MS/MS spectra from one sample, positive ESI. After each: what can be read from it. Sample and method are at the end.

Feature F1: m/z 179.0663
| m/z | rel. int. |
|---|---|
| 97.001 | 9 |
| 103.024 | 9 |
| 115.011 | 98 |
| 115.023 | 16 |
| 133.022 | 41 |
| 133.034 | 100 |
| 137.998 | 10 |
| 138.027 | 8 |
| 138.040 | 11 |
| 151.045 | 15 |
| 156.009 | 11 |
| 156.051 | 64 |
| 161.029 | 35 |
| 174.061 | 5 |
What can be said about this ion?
No annotation. RT 16 s.

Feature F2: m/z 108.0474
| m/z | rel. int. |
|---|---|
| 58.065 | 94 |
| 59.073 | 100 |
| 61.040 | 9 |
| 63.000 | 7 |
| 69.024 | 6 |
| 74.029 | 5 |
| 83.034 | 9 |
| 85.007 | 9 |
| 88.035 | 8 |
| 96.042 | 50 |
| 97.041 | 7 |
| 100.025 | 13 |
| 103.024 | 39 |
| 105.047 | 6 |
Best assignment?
Unknown. RT 16 s.

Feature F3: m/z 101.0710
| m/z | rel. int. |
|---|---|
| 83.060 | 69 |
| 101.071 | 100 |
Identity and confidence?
Likely formula C4H8N2O ([M+H]+, ion C4H9N2O+). RT 17 s.
Peak assignments: 101.071 precursor; 83.060 C4H7N2+
Chance of each structure for C4H8N2O [M+H]+: 3-oxobutanimidamide, CC(=O)CC(=N)N: 30%; other: 70%

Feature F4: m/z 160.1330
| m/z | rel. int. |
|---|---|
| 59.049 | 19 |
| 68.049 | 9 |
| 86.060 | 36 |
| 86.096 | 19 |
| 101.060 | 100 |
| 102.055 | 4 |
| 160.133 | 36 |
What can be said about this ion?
The ion is C8H18NO2+. RT 18 s.
Peak assignments: 160.133 precursor; 102.055 C4H8NO2+; 101.060 C5H9O2+; 86.096 C5H12N+; 86.060 C4H8NO+; 68.049 C4H6N+; 59.049 C3H7O+

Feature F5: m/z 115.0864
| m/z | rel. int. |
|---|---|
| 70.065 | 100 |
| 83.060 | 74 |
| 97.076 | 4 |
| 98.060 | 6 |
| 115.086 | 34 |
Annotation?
Likely formula C5H10N2O ([M+H]+, ion C5H11N2O+). RT 18 s.
Peak assignments: 115.086 precursor; 98.060 C5H8NO+; 97.076 C5H9N2+; 83.060 C4H7N2+; 70.065 C4H8N+

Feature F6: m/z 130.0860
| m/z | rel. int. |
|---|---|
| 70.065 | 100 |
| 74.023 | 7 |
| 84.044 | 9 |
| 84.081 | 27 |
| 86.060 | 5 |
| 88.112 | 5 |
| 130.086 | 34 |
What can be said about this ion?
Likely formula C6H11NO2 ([M+H]+, ion C6H12NO2+). RT 18 s.
Peak assignments: 130.086 precursor; 86.060 C4H8NO+; 84.081 C5H10N+; 84.044 C4H6NO+; 74.023 C2H4NO2+; 70.065 C4H8N+

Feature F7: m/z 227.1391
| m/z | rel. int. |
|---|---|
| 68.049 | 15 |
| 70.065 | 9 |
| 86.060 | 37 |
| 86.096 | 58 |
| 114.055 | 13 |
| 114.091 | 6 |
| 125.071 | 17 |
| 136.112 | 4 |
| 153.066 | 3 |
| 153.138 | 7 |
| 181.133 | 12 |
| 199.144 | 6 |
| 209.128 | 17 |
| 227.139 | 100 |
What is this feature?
Likely formula C11H18N2O3 ([M+H]+, ion C11H19N2O3+). Class: Carboxylic acids and derivatives. RT 19 s.
Peak assignments: 227.139 precursor; 209.128 C11H17N2O2+; 199.144 C10H19N2O2+; 181.133 C10H17N2O+; 153.138 C9H17N2+; 153.066 C7H9N2O2+; 136.112 C9H14N+; 125.071 C6H9N2O+; 114.091 C6H12NO+; 114.055 C5H8NO2+; 86.096 C5H12N+; 86.060 C4H8NO+; 70.065 C4H8N+; 68.049 C4H6N+
Chance of each structure for C11H18N2O3 [M+H]+: CC(C)CC1NC(=O)C2C(O)CCN2C1=O: 27%; cyclo(L-Leu-L-4-Hyp), CC(C)CC1NC(=O)C2CC(O)CN2C1=O: 12%; cyclo(2-Hydroxy-Pro-Leu), CC(C)CC1NC(=O)C2(O)CCCN2C1=O: 9%; CCC(C)C1NC(=O)C2C(O)CCN2C1=O: 6%; CC(C)CC1N=C(O)C2CCC(O)N2C1=O: 6%; other: 40%

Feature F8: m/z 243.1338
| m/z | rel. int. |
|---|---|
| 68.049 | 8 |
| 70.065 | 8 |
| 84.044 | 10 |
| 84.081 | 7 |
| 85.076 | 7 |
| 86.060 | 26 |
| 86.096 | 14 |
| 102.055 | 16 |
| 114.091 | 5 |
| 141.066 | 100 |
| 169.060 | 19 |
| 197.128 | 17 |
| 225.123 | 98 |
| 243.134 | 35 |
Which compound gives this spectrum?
Likely formula C11H18N2O4 ([M+H]+, ion C11H19N2O4+). Class: Carboxylic acids and derivatives. RT 20 s.
Peak assignments: 243.134 precursor; 225.123 C11H17N2O3+; 197.128 C10H17N2O2+; 169.060 C7H9N2O3+; 141.066 C6H9N2O2+; 114.091 C6H12NO+; 102.055 C4H8NO2+; 86.096 C5H12N+; 86.060 C4H8NO+; 85.076 C4H9N2+; 84.081 C5H10N+; 84.044 C4H6NO+; 70.065 C4H8N+; 68.049 C4H6N+
Chance of each structure for C11H18N2O4 [M+H]+: CC(C)CC1NC(=O)C2(O)CC(O)CN2C1=O: 9%; CC(C)CC1NC(=O)C2(O)C(O)CCN2C1=O (in silico): 6%; Matsudipeptide B, CCC(C)C1NC(=O)C2(OO)CCCN2C1=O: 5%; Actinozine A, CC(C)CC1NC(=O)C2(OO)CCCN2C1=O: 3%; other: 77%

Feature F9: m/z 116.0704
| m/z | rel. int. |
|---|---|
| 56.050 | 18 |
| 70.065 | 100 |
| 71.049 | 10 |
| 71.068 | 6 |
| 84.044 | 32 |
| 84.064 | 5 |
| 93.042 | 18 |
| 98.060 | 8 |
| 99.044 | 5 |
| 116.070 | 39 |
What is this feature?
The ion is C5H10NO2+. Class: Carboxylic acids and derivatives. RT 20 s.
Peak assignments: 116.070 precursor; 99.044 C5H7O2+; 98.060 C5H8NO+; 84.044 C4H6NO+; 71.049 C4H7O+; 70.065 C4H8N+; 56.050 C3H6N+

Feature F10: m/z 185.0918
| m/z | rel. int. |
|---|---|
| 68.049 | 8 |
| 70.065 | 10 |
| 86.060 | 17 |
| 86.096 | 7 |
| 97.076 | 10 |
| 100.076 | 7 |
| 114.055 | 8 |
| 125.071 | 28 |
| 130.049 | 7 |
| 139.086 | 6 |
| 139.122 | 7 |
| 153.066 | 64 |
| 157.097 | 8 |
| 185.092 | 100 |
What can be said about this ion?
The ion is C8H13N2O3+. RT 21 s.
Peak assignments: 185.092 precursor; 157.097 C7H13N2O2+; 153.066 C7H9N2O2+; 139.086 C7H11N2O+; 130.049 C5H8NO3+; 125.071 C6H9N2O+; 114.055 C5H8NO2+; 100.076 C5H10NO+; 97.076 C5H9N2+; 86.096 C5H12N+; 86.060 C4H8NO+; 70.065 C4H8N+; 68.049 C4H6N+
Chance of each structure for C8H12N2O3 [M+H]+: S,R,R-cyclo(Ala, OHPro), CC1N=C(O)C2CC(O)CN2C1=O: 11%; other: 89%

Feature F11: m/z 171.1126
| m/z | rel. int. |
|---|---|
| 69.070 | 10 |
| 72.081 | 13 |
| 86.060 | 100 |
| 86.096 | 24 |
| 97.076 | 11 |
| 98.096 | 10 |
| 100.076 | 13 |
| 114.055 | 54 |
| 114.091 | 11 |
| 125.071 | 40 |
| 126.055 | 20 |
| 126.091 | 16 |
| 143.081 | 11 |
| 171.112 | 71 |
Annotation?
The ion is C8H15N2O2+. RT 21 s.
Peak assignments: 171.112 precursor; 143.081 C6H11N2O2+; 126.091 C7H12NO+; 126.055 C6H8NO2+; 125.071 C6H9N2O+; 114.091 C6H12NO+; 114.055 C5H8NO2+; 100.076 C5H10NO+; 98.096 C6H12N+; 97.076 C5H9N2+; 86.096 C5H12N+; 86.060 C4H8NO+; 72.081 C4H10N+; 69.070 C5H9+

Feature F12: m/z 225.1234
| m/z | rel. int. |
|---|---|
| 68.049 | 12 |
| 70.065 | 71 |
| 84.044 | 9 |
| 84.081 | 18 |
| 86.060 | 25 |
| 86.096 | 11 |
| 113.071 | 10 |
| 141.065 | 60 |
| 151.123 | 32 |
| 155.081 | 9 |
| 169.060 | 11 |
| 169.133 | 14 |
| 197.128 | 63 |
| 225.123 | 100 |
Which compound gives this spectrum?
The ion is C11H17N2O3+. Class: Carboxylic acids and derivatives. May be an in-source fragment of F8. RT 21 s.
Peak assignments: 225.123 precursor; 197.128 C10H17N2O2+; 169.133 C9H17N2O+; 169.060 C7H9N2O3+; 155.081 C7H11N2O2+; 151.123 C9H15N2+; 141.065 C6H9N2O2+; 113.071 C5H9N2O+; 86.096 C5H12N+; 86.060 C4H8NO+; 84.081 C5H10N+; 84.044 C4H6NO+; 70.065 C4H8N+; 68.049 C4H6N+

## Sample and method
Source given for the study: community of bacterial strains
Instrument: Q Exactive Plus
Sample: medium: marine broth; method: Q Exactive Plus, C18, positive mode; extract: ethyl acetate; material: bacterial culture ethyl acetate extract; setting: sponge outer cup
Data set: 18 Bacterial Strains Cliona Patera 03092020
